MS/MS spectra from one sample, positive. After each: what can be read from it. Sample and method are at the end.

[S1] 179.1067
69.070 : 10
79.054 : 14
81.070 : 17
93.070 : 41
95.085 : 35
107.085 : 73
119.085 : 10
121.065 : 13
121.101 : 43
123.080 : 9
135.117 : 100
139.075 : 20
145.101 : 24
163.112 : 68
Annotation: Ion formula C11H15O2+; adduct and structure open. Eluted at 7.8 min.
Peak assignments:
69.070 = C5H9+ (loss of C6H6O2)
79.054 = C6H7+ (loss of C5H8O2)
81.070 = C6H9+ (loss of C5H6O2)
93.070 = C7H9+ (loss of C4H6O2)
95.085 = C7H11+ (loss of C4H4O2)
107.085 = C8H11+ (loss of C3H4O2)
119.085 = C9H11+ (loss of C2H4O2)
121.065 = C8H9O+ (loss of C3H6O)
121.101 = C9H13+ (loss of C2H2O2)
123.080 = C8H11O+ (loss of C3H4O)
135.117 = C10H15+ (loss of CO2)
139.075 = C8H11O2+ (loss of C3H4)

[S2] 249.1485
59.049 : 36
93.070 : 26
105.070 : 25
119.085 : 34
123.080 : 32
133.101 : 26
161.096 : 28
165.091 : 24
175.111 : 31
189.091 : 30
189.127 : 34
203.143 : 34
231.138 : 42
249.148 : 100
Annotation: Ion formula C15H21O3+; adduct and structure open. Eluted at 7.8 min.
Peak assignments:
59.049 = C3H7O+ (loss of C12H14O2)
93.070 = C7H9+ (loss of C8H12O3)
105.070 = C8H9+ (loss of C7H12O3)
119.085 = C9H11+ (loss of C6H10O3)
123.080 = C8H11O+ (loss of C7H10O2)
133.101 = C10H13+ (loss of C5H8O3)
161.096 = C11H13O+ (loss of C4H8O2)
165.091 = C10H13O2+ (loss of C5H8O)
175.111 = C12H15O+ (loss of C3H6O2)
189.091 = C12H13O2+ (loss of C3H8O)
189.127 = C13H17O+ (loss of C2H4O2)
203.143 = C14H19O+ (loss of CH2O2)
231.138 = C15H19O2+ (loss of H2O)
249.148 = C15H21O3+ precursor

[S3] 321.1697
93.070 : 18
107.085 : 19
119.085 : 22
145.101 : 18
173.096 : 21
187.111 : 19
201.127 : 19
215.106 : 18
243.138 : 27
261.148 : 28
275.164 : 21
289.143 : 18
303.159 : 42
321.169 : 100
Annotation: Ion formula C18H25O5+; adduct and structure open. Eluted at 7.8 min.
Peak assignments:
93.070 = C7H9+
107.085 = C8H11+
119.085 = C9H11+
145.101 = C11H13+ (loss of C7H12O5)
173.096 = C12H13O+ (loss of C6H12O4)
187.111 = C13H15O+ (loss of C5H10O4)
201.127 = C14H17O+ (loss of C4H8O4)
215.106 = C14H15O2+ (loss of C4H10O3)
243.138 = C16H19O2+ (loss of C2H6O3)
261.148 = C16H21O3+ (loss of C2H4O2)
275.164 = C17H23O3+ (loss of CH2O2)
289.143 = C17H21O4+ (loss of CH4O)
303.159 = C18H23O4+ (loss of H2O)
321.169 = C18H25O5+ precursor

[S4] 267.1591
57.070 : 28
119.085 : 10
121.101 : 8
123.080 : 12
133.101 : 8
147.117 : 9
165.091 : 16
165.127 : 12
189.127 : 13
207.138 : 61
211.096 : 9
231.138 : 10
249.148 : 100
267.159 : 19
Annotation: Ion formula C15H23O4+; adduct and structure open. Eluted at 7.9 min.
Peak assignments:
57.070 = C4H9+
119.085 = C9H11+ (loss of C6H12O4)
121.101 = C9H13+ (loss of C6H10O4)
123.080 = C8H11O+ (loss of C7H12O3)
133.101 = C10H13+ (loss of C5H10O4)
147.117 = C11H15+ (loss of C4H8O4)
165.091 = C10H13O2+ (loss of C5H10O2)
165.127 = C11H17O+ (loss of C4H6O3)
189.127 = C13H17O+ (loss of C2H6O3)
207.138 = C13H19O2+ (loss of C2H4O2)
211.096 = C11H15O4+ (loss of C4H8)
231.138 = C15H19O2+ (loss of 2 H2O)
249.148 = C15H21O3+ (loss of H2O)
267.159 = C15H23O4+ precursor

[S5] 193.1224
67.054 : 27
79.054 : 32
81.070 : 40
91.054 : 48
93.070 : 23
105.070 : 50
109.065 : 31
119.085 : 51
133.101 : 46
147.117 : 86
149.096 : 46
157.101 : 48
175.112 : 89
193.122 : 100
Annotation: Ion formula C12H17O2+; adduct and structure open. Eluted at 7.9 min.
Peak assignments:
67.054 = C5H7+ (loss of C7H10O2)
79.054 = C6H7+ (loss of C6H10O2)
81.070 = C6H9+ (loss of C6H8O2)
91.054 = C7H7+ (loss of C5H10O2)
93.070 = C7H9+ (loss of C5H8O2)
105.070 = C8H9+ (loss of C4H8O2)
109.065 = C7H9O+ (loss of C5H8O)
119.085 = C9H11+ (loss of C3H6O2)
133.101 = C10H13+ (loss of C2H4O2)
147.117 = C11H15+ (loss of CH2O2)
149.096 = C10H13O+ (loss of C2H4O)
157.101 = C12H13+ (loss of 2 H2O)
175.112 = C12H15O+ (loss of H2O)
193.122 = C12H17O2+ precursor

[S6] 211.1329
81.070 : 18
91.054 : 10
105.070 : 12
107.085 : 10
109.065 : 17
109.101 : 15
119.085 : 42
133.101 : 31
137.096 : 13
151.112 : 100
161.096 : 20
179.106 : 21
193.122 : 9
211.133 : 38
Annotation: Ion formula C12H19O3+; adduct and structure open. Eluted at 7.9 min.
Peak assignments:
81.070 = C6H9+ (loss of C6H10O3)
91.054 = C7H7+ (loss of C5H12O3)
105.070 = C8H9+ (loss of C4H10O3)
107.085 = C8H11+ (loss of C4H8O3)
109.065 = C7H9O+ (loss of C5H10O2)
109.101 = C8H13+ (loss of C4H6O3)
119.085 = C9H11+ (loss of C3H8O3)
133.101 = C10H13+ (loss of C2H6O3)
137.096 = C9H13O+ (loss of C3H6O2)
151.112 = C10H15O+ (loss of C2H4O2)
161.096 = C11H13O+ (loss of CH6O2)
179.106 = C11H15O2+ (loss of CH4O)
193.122 = C12H17O2+ (loss of H2O)
211.133 = C12H19O3+ precursor

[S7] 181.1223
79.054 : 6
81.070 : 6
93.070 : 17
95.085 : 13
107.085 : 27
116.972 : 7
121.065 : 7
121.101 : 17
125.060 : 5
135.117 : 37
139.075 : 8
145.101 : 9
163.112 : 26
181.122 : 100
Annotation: Putatively Dihydroactinidiolide (C11H16O2, [M+H]+): CC1(C)CCCC2(C)OC(=O)C=C12 Stereochemistry is not determined. Eluted at 7.9 min.
Peak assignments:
79.054 = C6H7+ (loss of C5H10O2)
81.070 = C6H9+ (loss of C5H8O2)
93.070 = C7H9+ (loss of C4H8O2)
95.085 = C7H11+ (loss of C4H6O2)
107.085 = C8H11+ (loss of C3H6O2)
121.065 = C8H9O+ (loss of C3H8O)
121.101 = C9H13+ (loss of C2H4O2)
125.060 = C7H9O2+ (loss of C4H8)
135.117 = C10H15+ (loss of CH2O2)
139.075 = C8H11O2+ (loss of C3H6)
145.101 = C11H13+ (loss of 2 H2O)
163.112 = C11H15O+ (loss of H2O)
181.122 = C11H17O2+ precursor

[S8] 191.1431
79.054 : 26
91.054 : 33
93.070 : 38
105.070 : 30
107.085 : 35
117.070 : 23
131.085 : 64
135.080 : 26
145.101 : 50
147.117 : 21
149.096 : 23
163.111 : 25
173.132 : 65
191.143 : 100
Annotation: Ion formula C13H19O+; adduct and structure open. Eluted at 7.9 min.
Peak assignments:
79.054 = C6H7+ (loss of C7H12O)
91.054 = C7H7+ (loss of C6H12O)
93.070 = C7H9+ (loss of C6H10O)
105.070 = C8H9+ (loss of C5H10O)
107.085 = C8H11+ (loss of C5H8O)
117.070 = C9H9+ (loss of C4H10O)
131.085 = C10H11+ (loss of C3H8O)
135.080 = C9H11O+ (loss of C4H8)
145.101 = C11H13+ (loss of C2H6O)
147.117 = C11H15+ (loss of C2H4O)
149.096 = C10H13O+ (loss of C3H6)
163.111 = C11H15O+ (loss of C2H4)
173.132 = C13H17+ (loss of H2O)
191.143 = C13H19O+ precursor

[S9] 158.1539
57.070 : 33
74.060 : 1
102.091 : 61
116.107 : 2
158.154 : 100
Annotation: C9H20NO+; most likely C9H19NO as [M+H]+. No structure assigned. Eluted at 7.9 min.
Peak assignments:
57.070 = C4H9+ (loss of C5H11NO)
102.091 = C5H12NO+ (loss of C4H8)
158.154 = C9H20NO+ precursor

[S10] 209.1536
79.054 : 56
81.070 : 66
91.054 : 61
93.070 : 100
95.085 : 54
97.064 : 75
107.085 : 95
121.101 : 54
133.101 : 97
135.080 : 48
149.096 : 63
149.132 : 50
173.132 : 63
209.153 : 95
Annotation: Ion formula C13H21O2+; adduct and structure open. Eluted at 7.9 min.
Peak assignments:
79.054 = C6H7+ (loss of C7H14O2)
81.070 = C6H9+ (loss of C7H12O2)
91.054 = C7H7+ (loss of C6H14O2)
93.070 = C7H9+ (loss of C6H12O2)
95.085 = C7H11+ (loss of C6H10O2)
97.064 = C6H9O+ (loss of C7H12O)
107.085 = C8H11+ (loss of C5H10O2)
121.101 = C9H13+ (loss of C4H8O2)
133.101 = C10H13+ (loss of C3H8O2)
135.080 = C9H11O+ (loss of C4H10O)
149.096 = C10H13O+ (loss of C3H8O)
149.132 = C11H17+ (loss of C2H4O2)
173.132 = C13H17+ (loss of 2 H2O)
209.153 = C13H21O2+ precursor

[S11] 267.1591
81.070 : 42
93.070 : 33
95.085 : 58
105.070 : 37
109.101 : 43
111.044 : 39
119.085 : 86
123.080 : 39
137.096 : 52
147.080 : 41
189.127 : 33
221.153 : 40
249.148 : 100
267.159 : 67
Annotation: Ion formula C15H23O4+; adduct and structure open. Eluted at 8.0 min.
Peak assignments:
81.070 = C6H9+ (loss of C9H14O4)
93.070 = C7H9+ (loss of C8H14O4)
95.085 = C7H11+ (loss of C8H12O4)
105.070 = C8H9+ (loss of C7H14O4)
109.101 = C8H13+ (loss of C7H10O4)
111.044 = C6H7O2+ (loss of C9H16O2)
119.085 = C9H11+ (loss of C6H12O4)
123.080 = C8H11O+ (loss of C7H12O3)
137.096 = C9H13O+ (loss of C6H10O3)
147.080 = C10H11O+ (loss of C5H12O3)
189.127 = C13H17O+ (loss of C2H6O3)
221.153 = C14H21O2+ (loss of CH2O2)
249.148 = C15H21O3+ (loss of H2O)
267.159 = C15H23O4+ precursor

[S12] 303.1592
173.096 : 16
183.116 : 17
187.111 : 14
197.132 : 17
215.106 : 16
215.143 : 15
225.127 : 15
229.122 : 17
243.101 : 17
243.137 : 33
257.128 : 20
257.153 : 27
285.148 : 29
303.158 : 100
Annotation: Ion formula C18H23O4+; adduct and structure open. Eluted at 8.0 min.
Peak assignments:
173.096 = C12H13O+ (loss of C6H10O3)
183.116 = C14H15+ (loss of C4H8O4)
187.111 = C13H15O+ (loss of C5H8O3)
197.132 = C15H17+ (loss of C3H6O4)
215.106 = C14H15O2+ (loss of C4H8O2)
215.143 = C15H19O+ (loss of C3H4O3)
225.127 = C16H17O+ (loss of C2H6O3)
229.122 = C15H17O2+ (loss of C3H6O2)
243.101 = C15H15O3+ (loss of C3H8O)
243.137 = C16H19O2+ (loss of C2H4O2)
257.153 = C17H21O2+ (loss of CH2O2)
285.148 = C18H21O3+ (loss of H2O)
303.158 = C18H23O4+ precursor

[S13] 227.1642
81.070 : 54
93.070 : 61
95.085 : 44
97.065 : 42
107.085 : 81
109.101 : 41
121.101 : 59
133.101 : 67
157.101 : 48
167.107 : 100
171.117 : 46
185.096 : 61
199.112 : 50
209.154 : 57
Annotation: Ion formula C13H23O3+; adduct and structure open. Eluted at 8.0 min.
Peak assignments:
81.070 = C6H9+ (loss of C7H14O3)
93.070 = C7H9+ (loss of C6H14O3)
95.085 = C7H11+ (loss of C6H12O3)
97.065 = C6H9O+ (loss of C7H14O2)
107.085 = C8H11+ (loss of C5H12O3)
109.101 = C8H13+ (loss of C5H10O3)
121.101 = C9H13+ (loss of C4H10O3)
133.101 = C10H13+ (loss of C3H10O3)
157.101 = C12H13+ (loss of CH10O3)
167.107 = C10H15O2+ (loss of C3H8O)
209.154 = C13H21O2+ (loss of H2O)

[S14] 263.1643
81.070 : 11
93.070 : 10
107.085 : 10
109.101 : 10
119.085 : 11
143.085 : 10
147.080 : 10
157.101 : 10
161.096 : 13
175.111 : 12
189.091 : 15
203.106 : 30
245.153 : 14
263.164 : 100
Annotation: Ion formula C16H23O3+; adduct and structure open. Eluted at 8.0 min.
Peak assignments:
81.070 = C6H9+ (loss of C10H14O3)
93.070 = C7H9+ (loss of C9H14O3)
107.085 = C8H11+ (loss of C8H12O3)
109.101 = C8H13+ (loss of C8H10O3)
119.085 = C9H11+ (loss of C7H12O3)
143.085 = C11H11+ (loss of C5H12O3)
147.080 = C10H11O+ (loss of C6H12O2)
157.101 = C12H13+ (loss of C4H10O3)
161.096 = C11H13O+ (loss of C5H10O2)
175.111 = C12H15O+ (loss of C4H8O2)
189.091 = C12H13O2+ (loss of C4H10O)
203.106 = C13H15O2+ (loss of C3H8O)
245.153 = C16H21O2+ (loss of H2O)
263.164 = C16H23O3+ precursor

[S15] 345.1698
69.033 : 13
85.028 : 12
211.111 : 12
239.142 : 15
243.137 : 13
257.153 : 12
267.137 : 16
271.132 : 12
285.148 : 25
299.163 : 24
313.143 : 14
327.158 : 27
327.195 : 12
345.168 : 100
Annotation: Ion formula C20H25O5+; adduct and structure open. Eluted at 8.0 min.
Peak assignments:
69.033 = C4H5O+
85.028 = C4H5O2+
211.111 = C15H15O+ (loss of C5H10O4)
239.142 = C17H19O+ (loss of C3H6O4)
243.137 = C16H19O2+ (loss of C4H6O3)
257.153 = C17H21O2+ (loss of C3H4O3)
267.137 = C18H19O2+ (loss of C2H6O3)
271.132 = C17H19O3+ (loss of C3H6O2)
285.148 = C18H21O3+ (loss of C2H4O2)
299.163 = C19H23O3+ (loss of CH2O2)
313.143 = C19H21O4+ (loss of CH4O)
327.158 = C20H23O4+ (loss of H2O)
345.168 = C20H25O5+ precursor

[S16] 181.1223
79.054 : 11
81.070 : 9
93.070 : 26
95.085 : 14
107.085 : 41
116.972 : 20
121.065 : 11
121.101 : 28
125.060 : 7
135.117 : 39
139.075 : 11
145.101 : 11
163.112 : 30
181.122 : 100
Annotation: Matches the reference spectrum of Dihydroactinidiolide. Formula C11H16O2, ion [M+H]+, structure CC1(C)CCCC2(C)OC(=O)C=C12. Eluted at 8.0 min.
Peak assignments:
79.054 = C6H7+ (loss of C5H10O2)
81.070 = C6H9+ (loss of C5H8O2)
93.070 = C7H9+ (loss of C4H8O2)
95.085 = C7H11+ (loss of C4H6O2)
107.085 = C8H11+ (loss of C3H6O2)
121.065 = C8H9O+ (loss of C3H8O)
121.101 = C9H13+ (loss of C2H4O2)
125.060 = C7H9O2+ (loss of C4H8)
135.117 = C10H15+ (loss of CH2O2)
139.075 = C8H11O2+ (loss of C3H6)
145.101 = C11H13+ (loss of 2 H2O)
163.112 = C11H15O+ (loss of H2O)
181.122 = C11H17O2+ precursor

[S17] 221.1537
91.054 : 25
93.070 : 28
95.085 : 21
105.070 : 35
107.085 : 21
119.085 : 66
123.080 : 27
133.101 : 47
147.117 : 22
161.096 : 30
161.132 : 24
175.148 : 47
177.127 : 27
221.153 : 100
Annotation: Ion formula C14H21O2+; adduct and structure open. Eluted at 8.0 min.
Peak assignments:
91.054 = C7H7+ (loss of C7H14O2)
93.070 = C7H9+ (loss of C7H12O2)
95.085 = C7H11+ (loss of C7H10O2)
105.070 = C8H9+ (loss of C6H12O2)
107.085 = C8H11+ (loss of C6H10O2)
119.085 = C9H11+ (loss of C5H10O2)
123.080 = C8H11O+ (loss of C6H10O)
133.101 = C10H13+ (loss of C4H8O2)
147.117 = C11H15+ (loss of C3H6O2)
161.096 = C11H13O+ (loss of C3H8O)
161.132 = C12H17+ (loss of C2H4O2)
175.148 = C13H19+ (loss of CH2O2)
177.127 = C12H17O+ (loss of C2H4O)
221.153 = C14H21O2+ precursor

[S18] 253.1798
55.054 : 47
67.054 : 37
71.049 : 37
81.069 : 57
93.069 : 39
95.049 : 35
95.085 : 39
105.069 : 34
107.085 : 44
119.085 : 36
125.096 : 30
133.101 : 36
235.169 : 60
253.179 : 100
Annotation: Ion formula C15H25O3+; adduct and structure open. Eluted at 8.0 min.
Peak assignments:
55.054 = C4H7+ (loss of C11H18O3)
67.054 = C5H7+ (loss of C10H18O3)
71.049 = C4H7O+ (loss of C11H18O2)
81.069 = C6H9+ (loss of C9H16O3)
93.069 = C7H9+ (loss of C8H16O3)
95.049 = C6H7O+ (loss of C9H18O2)
95.085 = C7H11+ (loss of C8H14O3)
105.069 = C8H9+ (loss of C7H16O3)
107.085 = C8H11+ (loss of C7H14O3)
119.085 = C9H11+ (loss of C6H14O3)
125.096 = C8H13O+ (loss of C7H12O2)
133.101 = C10H13+ (loss of C5H12O3)
235.169 = C15H23O2+ (loss of H2O)
253.179 = C15H25O3+ precursor

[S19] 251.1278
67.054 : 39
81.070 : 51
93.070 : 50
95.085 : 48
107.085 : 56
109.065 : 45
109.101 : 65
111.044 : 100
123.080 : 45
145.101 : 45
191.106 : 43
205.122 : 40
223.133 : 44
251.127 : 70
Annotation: C14H19O4+; most likely C14H18O4 as [M+H]+. No structure assigned. Eluted at 8.0 min.
Peak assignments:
67.054 = C5H7+ (loss of C9H12O4)
81.070 = C6H9+ (loss of C8H10O4)
93.070 = C7H9+ (loss of C7H10O4)
95.085 = C7H11+ (loss of C7H8O4)
107.085 = C8H11+ (loss of C6H8O4)
109.065 = C7H9O+ (loss of C7H10O3)
109.101 = C8H13+ (loss of C6H6O4)
111.044 = C6H7O2+ (loss of C8H12O2)
123.080 = C8H11O+ (loss of C6H8O3)
145.101 = C11H13+ (loss of C3H6O4)
191.106 = C12H15O2+ (loss of C2H4O2)
205.122 = C13H17O2+ (loss of CH2O2)
223.133 = C13H19O3+ (loss of CO)
251.127 = C14H19O4+ precursor

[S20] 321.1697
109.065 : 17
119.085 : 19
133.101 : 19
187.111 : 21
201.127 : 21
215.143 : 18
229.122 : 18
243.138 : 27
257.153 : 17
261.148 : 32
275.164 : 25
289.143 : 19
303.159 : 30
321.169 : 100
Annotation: C18H25O5+; most likely C18H24O5 as [M+H]+. No structure assigned. Eluted at 8.0 min.
Peak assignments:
109.065 = C7H9O+
119.085 = C9H11+
133.101 = C10H13+ (loss of C8H12O5)
187.111 = C13H15O+ (loss of C5H10O4)
201.127 = C14H17O+ (loss of C4H8O4)
215.143 = C15H19O+ (loss of C3H6O4)
229.122 = C15H17O2+ (loss of C3H8O3)
243.138 = C16H19O2+ (loss of C2H6O3)
257.153 = C17H21O2+ (loss of CH2O2 + H2O)
261.148 = C16H21O3+ (loss of C2H4O2)
275.164 = C17H23O3+ (loss of CH2O2)
289.143 = C17H21O4+ (loss of CH4O)
303.159 = C18H23O4+ (loss of H2O)
321.169 = C18H25O5+ precursor

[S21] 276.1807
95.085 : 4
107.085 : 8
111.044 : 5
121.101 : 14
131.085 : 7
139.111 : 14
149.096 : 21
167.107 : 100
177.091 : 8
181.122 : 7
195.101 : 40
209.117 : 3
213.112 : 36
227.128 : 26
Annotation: Ion formula C13H26NO5+; adduct and structure open. Eluted at 8.0 min.
Peak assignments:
95.085 = C7H11+ (loss of C6H15NO5)
107.085 = C8H11+ (loss of C5H15NO5)
111.044 = C6H7O2+ (loss of C7H19NO3)
121.101 = C9H13+ (loss of C4H13NO5)
131.085 = C10H11+ (loss of C3H15NO5)
139.111 = C9H15O+ (loss of C4H11NO4)
149.096 = C10H13O+ (loss of C3H13NO4)
167.107 = C10H15O2+ (loss of C3H11NO3)
177.091 = C11H13O2+ (loss of C2H13NO3)
181.122 = C11H17O2+ (loss of C2H9NO3)
195.101 = C11H15O3+ (loss of C2H11NO2)
213.112 = C11H17O4+ (loss of C2H9NO)
227.128 = C12H19O4+ (loss of CH7NO)

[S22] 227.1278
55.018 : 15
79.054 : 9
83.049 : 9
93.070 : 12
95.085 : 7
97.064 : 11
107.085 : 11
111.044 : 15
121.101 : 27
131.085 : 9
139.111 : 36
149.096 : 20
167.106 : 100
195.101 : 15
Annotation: Ion formula C12H19O4+; adduct and structure open. Eluted at 8.0 min.
Peak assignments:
55.018 = C3H3O+ (loss of C9H16O3)
79.054 = C6H7+ (loss of C6H12O4)
83.049 = C5H7O+ (loss of C7H12O3)
93.070 = C7H9+ (loss of C5H10O4)
95.085 = C7H11+ (loss of C5H8O4)
97.064 = C6H9O+ (loss of C6H10O3)
107.085 = C8H11+ (loss of C4H8O4)
111.044 = C6H7O2+ (loss of C6H12O2)
121.101 = C9H13+ (loss of C3H6O4)
131.085 = C10H11+ (loss of C2H8O4)
139.111 = C9H15O+ (loss of C3H4O3)
149.096 = C10H13O+ (loss of C2H6O3)
167.106 = C10H15O2+ (loss of C2H4O2)
195.101 = C11H15O3+ (loss of CH4O)

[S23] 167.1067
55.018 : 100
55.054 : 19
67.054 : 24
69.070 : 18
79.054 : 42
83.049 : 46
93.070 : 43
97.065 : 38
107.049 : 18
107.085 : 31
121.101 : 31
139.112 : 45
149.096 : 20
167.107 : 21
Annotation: Ion formula C10H15O2+; adduct and structure open. Eluted at 8.0 min.
Peak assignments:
55.018 = C3H3O+ (loss of C7H12O)
55.054 = C4H7+ (loss of C6H8O2)
67.054 = C5H7+ (loss of C5H8O2)
69.070 = C5H9+ (loss of C5H6O2)
79.054 = C6H7+ (loss of C4H8O2)
83.049 = C5H7O+ (loss of C5H8O)
93.070 = C7H9+ (loss of C3H6O2)
97.065 = C6H9O+ (loss of C4H6O)
107.049 = C7H7O+ (loss of C3H8O)
107.085 = C8H11+ (loss of C2H4O2)
121.101 = C9H13+ (loss of CH2O2)
139.112 = C9H15O+ (loss of CO)
149.096 = C10H13O+ (loss of H2O)
167.107 = C10H15O2+ precursor

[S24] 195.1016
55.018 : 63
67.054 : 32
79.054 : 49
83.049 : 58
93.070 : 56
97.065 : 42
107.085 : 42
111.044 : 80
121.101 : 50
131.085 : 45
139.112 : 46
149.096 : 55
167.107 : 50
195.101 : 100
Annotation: Ion formula C11H15O3+; adduct and structure open. Eluted at 8.0 min.
Peak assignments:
55.018 = C3H3O+ (loss of C8H12O2)
67.054 = C5H7+ (loss of C6H8O3)
79.054 = C6H7+ (loss of C5H8O3)
83.049 = C5H7O+ (loss of C6H8O2)
93.070 = C7H9+ (loss of C4H6O3)
97.065 = C6H9O+ (loss of C5H6O2)
107.085 = C8H11+ (loss of C3H4O3)
111.044 = C6H7O2+ (loss of C5H8O)
121.101 = C9H13+ (loss of C2H2O3)
131.085 = C10H11+ (loss of CH2O2 + H2O)
139.112 = C9H15O+ (loss of C2O2)
149.096 = C10H13O+ (loss of CH2O2)
167.107 = C10H15O2+ (loss of CO)
195.101 = C11H15O3+ precursor

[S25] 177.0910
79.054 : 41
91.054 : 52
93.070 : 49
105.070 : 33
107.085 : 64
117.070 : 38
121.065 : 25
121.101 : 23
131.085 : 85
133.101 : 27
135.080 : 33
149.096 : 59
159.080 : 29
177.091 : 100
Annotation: Ion formula C11H13O2+; adduct and structure open. Eluted at 8.0 min.
Peak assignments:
79.054 = C6H7+ (loss of C5H6O2)
91.054 = C7H7+ (loss of C4H6O2)
93.070 = C7H9+ (loss of C4H4O2)
105.070 = C8H9+ (loss of C3H4O2)
107.085 = C8H11+ (loss of C3H2O2)
117.070 = C9H9+ (loss of C2H4O2)
121.065 = C8H9O+ (loss of C3H4O)
121.101 = C9H13+ (loss of C2O2)
131.085 = C10H11+ (loss of CH2O2)
133.101 = C10H13+ (loss of CO2)
135.080 = C9H11O+ (loss of C2H2O)
149.096 = C10H13O+ (loss of CO)
159.080 = C11H11O+ (loss of H2O)
177.091 = C11H13O2+ precursor

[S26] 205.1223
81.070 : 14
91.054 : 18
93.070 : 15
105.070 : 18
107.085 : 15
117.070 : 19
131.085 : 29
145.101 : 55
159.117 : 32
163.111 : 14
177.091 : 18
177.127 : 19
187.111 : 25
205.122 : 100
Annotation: Ion formula C13H17O2+; adduct and structure open. Eluted at 8.1 min.
Peak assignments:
81.070 = C6H9+ (loss of C7H8O2)
91.054 = C7H7+ (loss of C6H10O2)
93.070 = C7H9+ (loss of C6H8O2)
105.070 = C8H9+ (loss of C5H8O2)
107.085 = C8H11+ (loss of C5H6O2)
117.070 = C9H9+ (loss of C4H8O2)
131.085 = C10H11+ (loss of C3H6O2)
145.101 = C11H13+ (loss of C2H4O2)
159.117 = C12H15+ (loss of CH2O2)
163.111 = C11H15O+ (loss of C2H2O)
177.091 = C11H13O2+ (loss of C2H4)
177.127 = C12H17O+ (loss of CO)
187.111 = C13H15O+ (loss of H2O)
205.122 = C13H17O2+ precursor

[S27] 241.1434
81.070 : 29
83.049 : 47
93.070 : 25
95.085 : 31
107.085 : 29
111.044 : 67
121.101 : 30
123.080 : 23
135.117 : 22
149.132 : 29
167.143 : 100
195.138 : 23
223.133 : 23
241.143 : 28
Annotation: Ion formula C13H21O4+; adduct and structure open. Eluted at 8.1 min.
Peak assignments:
81.070 = C6H9+ (loss of C7H12O4)
83.049 = C5H7O+ (loss of C8H14O3)
93.070 = C7H9+ (loss of C6H12O4)
95.085 = C7H11+ (loss of C6H10O4)
107.085 = C8H11+ (loss of C5H10O4)
111.044 = C6H7O2+ (loss of C7H14O2)
121.101 = C9H13+ (loss of C4H8O4)
123.080 = C8H11O+ (loss of C5H10O3)
135.117 = C10H15+ (loss of C3H6O4)
149.132 = C11H17+ (loss of C2H4O4)
167.143 = C11H19O+ (loss of C2H2O3)
195.138 = C12H19O2+ (loss of CH2O2)
223.133 = C13H19O3+ (loss of H2O)
241.143 = C13H21O4+ precursor

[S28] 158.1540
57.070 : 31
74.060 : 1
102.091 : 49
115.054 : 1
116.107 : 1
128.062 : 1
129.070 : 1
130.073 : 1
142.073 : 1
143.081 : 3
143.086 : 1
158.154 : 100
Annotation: C9H20NO+; most likely C9H19NO as [M+H]+. No structure assigned. Eluted at 8.1 min.
Peak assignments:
57.070 = C4H9+ (loss of C5H11NO)
102.091 = C5H12NO+ (loss of C4H8)
158.154 = C9H20NO+ precursor

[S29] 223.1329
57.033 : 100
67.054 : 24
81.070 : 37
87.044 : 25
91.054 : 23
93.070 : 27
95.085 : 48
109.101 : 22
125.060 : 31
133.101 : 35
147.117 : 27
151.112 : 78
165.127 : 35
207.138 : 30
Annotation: Ion formula C13H19O3+; adduct and structure open. Eluted at 8.1 min.
Peak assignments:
57.033 = C3H5O+ (loss of C10H14O2)
67.054 = C5H7+ (loss of C8H12O3)
81.070 = C6H9+ (loss of C7H10O3)
87.044 = C4H7O2+ (loss of C9H12O)
91.054 = C7H7+ (loss of C6H12O3)
93.070 = C7H9+ (loss of C6H10O3)
95.085 = C7H11+ (loss of C6H8O3)
109.101 = C8H13+ (loss of C5H6O3)
125.060 = C7H9O2+ (loss of C6H10O)
133.101 = C10H13+ (loss of C3H6O3)
147.117 = C11H15+ (loss of C2H4O3)
151.112 = C10H15O+ (loss of C3H4O2)
165.127 = C11H17O+ (loss of C2H2O2)

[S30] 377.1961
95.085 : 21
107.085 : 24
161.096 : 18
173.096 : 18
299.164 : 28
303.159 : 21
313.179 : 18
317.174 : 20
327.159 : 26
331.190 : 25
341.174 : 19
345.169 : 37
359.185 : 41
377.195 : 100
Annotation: Ion formula C21H29O6+; adduct and structure open. Class: Prenol lipids. Eluted at 8.1 min.
Peak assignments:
95.085 = C7H11+
107.085 = C8H11+
161.096 = C11H13O+
173.096 = C12H13O+
299.164 = C19H23O3+ (loss of C2H6O3)
303.159 = C18H23O4+ (loss of C3H6O2)
313.179 = C20H25O3+ (loss of CH2O2 + H2O)
317.174 = C19H25O4+ (loss of C2H4O2)
327.159 = C20H23O4+ (loss of CH6O2)
331.190 = C20H27O4+ (loss of CH2O2)
341.174 = C21H25O4+ (loss of 2 H2O)
345.169 = C20H25O5+ (loss of CH4O)
359.185 = C21H27O5+ (loss of H2O)
377.195 = C21H29O6+ precursor

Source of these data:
Acquired on: Orbitrap Fusion Lumos
Preparation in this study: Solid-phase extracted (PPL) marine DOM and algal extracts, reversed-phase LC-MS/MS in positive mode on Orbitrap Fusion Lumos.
Material: algal extract mixed with marine dissolved organic matter
Method: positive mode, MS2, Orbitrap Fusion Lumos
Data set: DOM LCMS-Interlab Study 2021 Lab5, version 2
